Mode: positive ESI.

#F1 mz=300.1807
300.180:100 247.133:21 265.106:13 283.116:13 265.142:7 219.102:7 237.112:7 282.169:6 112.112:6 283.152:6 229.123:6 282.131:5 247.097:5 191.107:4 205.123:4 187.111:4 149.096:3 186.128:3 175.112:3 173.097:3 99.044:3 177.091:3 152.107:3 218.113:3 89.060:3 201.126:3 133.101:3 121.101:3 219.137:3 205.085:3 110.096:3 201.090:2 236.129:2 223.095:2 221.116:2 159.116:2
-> Assigned ions: 247.133 C15H19O3+, 219.102 C13H15O3+. Composition C15H26NO5+; not identified further. RT = 243 s

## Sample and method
Source given for the study: environmental samples
Acquired on: Q Exactive
Run details: material: seawater dissolved organic matter extract; setting: dark incubation experiment; extract: PPL solid-phase extraction, methanol eluate; time: initial
Data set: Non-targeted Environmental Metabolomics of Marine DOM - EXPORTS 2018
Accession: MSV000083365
